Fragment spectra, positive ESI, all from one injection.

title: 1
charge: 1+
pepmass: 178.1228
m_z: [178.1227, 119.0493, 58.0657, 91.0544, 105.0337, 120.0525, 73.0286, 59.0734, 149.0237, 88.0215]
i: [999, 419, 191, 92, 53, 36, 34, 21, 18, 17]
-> Composition C11H16NO+; not identified further. RT = 214 s.
Peaks: 178.1227: C11H16NO+ precursor | 119.0493: C8H7O+ (loss of C3H9N) | 105.0337: C7H5O+ (loss of C4H11N) | 91.0544: C7H7+ (loss of C4H9NO) | 58.0657: C3H8N+ (loss of C8H8O)
Candidates for C11H16NO [M]+, with the chance of each: (3-formylphenyl)methyl-trimethylazanium, C[N+](C)(C)Cc1cccc(C=O)c1 0.34 | (2-formylphenyl)methyl-trimethylazanium, C[N+](C)(C)Cc1ccccc1C=O 0.27 | trimethyl(phenacyl)azanium, C[N+](C)(C)CC(=O)c1ccccc1 0.16 | (4-formylphenyl)methyl-trimethylazanium, C[N+](C)(C)Cc1ccc(C=O)cc1 0.04 | other 0.19

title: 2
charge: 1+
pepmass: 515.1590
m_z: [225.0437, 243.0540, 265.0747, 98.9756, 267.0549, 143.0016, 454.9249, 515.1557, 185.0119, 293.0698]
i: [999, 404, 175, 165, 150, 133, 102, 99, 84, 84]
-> No annotation. RT = 211 s

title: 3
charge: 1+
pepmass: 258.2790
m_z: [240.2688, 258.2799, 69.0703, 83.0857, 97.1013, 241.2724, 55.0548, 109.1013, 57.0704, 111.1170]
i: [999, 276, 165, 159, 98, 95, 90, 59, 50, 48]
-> C16H36NO+; most likely C16H35NO as [M+H]+. No structure assigned. RT = 198 s.
Peaks: 258.2799: C16H36NO+ precursor | 240.2688: C16H34N+ (loss of H2O) | 111.1170: C8H15+ (loss of C8H21NO) | 109.1013: C8H13+ (loss of C8H23NO) | 97.1013: C7H13+ (loss of C9H23NO) | 83.0857: C6H11+ (loss of C10H25NO) | 69.0703: C5H9+ (loss of C11H27NO) | 57.0704: C4H9+ | 55.0548: C4H7+
Candidates for C16H35NO [M+H]+, with the chance of each: 1-aminohexadecan-2-ol, CCCCCCCCCCCCCCC(O)CN 0.22 | CCCCCCCCCCCCC(O)CCCN (in silico) 0.03 | other 0.75

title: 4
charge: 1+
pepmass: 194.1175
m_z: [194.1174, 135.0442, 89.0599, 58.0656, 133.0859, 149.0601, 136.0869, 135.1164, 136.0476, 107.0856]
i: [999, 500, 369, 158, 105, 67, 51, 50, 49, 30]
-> Composition C11H16NO2+; not identified further. RT = 208 s.
Peaks: 194.1174: C11H16NO2+ precursor | 149.0601: C9H9O2+ (loss of C2H7N) | 135.1164: C10H15+ (loss of CHNO2) | 135.0442: C8H7O2+ (loss of C3H9N) | 107.0856: C8H11+ (loss of C3H5NO2) | 58.0656: C3H8N+ (loss of C8H8O2)
Candidates for C11H16NO2 [M]+, with the chance of each: (4-carboxyphenyl)methyl-trimethylazanium, C[N+](C)(C)Cc1ccc(C(=O)O)cc1 0.15 | other 0.85

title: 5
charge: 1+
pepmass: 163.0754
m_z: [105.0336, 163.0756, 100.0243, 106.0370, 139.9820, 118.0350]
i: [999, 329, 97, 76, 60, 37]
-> Composition C10H11O2+; not identified further. RT = 220 s.
Peaks: 163.0756: C10H11O2+ precursor | 105.0336: C7H5O+ (loss of C3H6O)
Candidates, with the chance of each: 3-hydroxypropyl benzoate, O=C(OCCCO)c1ccccc1 as [M+H-H2O]+ 0.05 | Benzoylacetone, CC(=O)CC(=O)c1ccccc1 as [M+H]+ 0.05 | Allyl benzoate, C=CCOC(=O)c1ccccc1 as [M+H]+ 0.04 | other 0.86

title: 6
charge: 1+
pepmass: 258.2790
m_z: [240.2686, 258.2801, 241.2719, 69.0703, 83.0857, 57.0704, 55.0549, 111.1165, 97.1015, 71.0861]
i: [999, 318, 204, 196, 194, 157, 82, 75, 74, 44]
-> C16H36NO+; most likely C16H35NO as [M+H]+. No structure assigned. RT = 210 s.
Peaks: 258.2801: C16H36NO+ precursor | 240.2686: C16H34N+ (loss of H2O) | 111.1165: C8H15+ (loss of C8H21NO) | 97.1015: C7H13+ (loss of C9H23NO) | 83.0857: C6H11+ (loss of C10H25NO) | 71.0861: C5H11+ (loss of C11H25NO) | 69.0703: C5H9+ (loss of C11H27NO) | 57.0704: C4H9+ | 55.0549: C4H7+
Candidates for C16H35NO [M+H]+, with the chance of each: 1-aminohexadecan-2-ol, CCCCCCCCCCCCCCC(O)CN 0.22 | CCCCCCCCCCCCC(O)CCCN (in silico) 0.03 | other 0.75

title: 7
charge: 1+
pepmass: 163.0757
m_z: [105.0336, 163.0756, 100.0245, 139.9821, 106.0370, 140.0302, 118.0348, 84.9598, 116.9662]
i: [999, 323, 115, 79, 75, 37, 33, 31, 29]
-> Composition C10H11O2+; not identified further. May be an in-source fragment. RT = 210 s.
Peaks: 163.0756: C10H11O2+ precursor | 105.0336: C7H5O+ (loss of C3H6O)

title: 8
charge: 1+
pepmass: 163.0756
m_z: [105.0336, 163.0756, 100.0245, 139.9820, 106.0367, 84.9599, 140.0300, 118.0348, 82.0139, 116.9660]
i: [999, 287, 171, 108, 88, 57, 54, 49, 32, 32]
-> Composition C10H11O2+; not identified further. May be an in-source fragment. RT = 200 s.
Peaks: 163.0756: C10H11O2+ precursor | 105.0336: C7H5O+ (loss of C3H6O)

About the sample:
Instrument: Q Exactive
Study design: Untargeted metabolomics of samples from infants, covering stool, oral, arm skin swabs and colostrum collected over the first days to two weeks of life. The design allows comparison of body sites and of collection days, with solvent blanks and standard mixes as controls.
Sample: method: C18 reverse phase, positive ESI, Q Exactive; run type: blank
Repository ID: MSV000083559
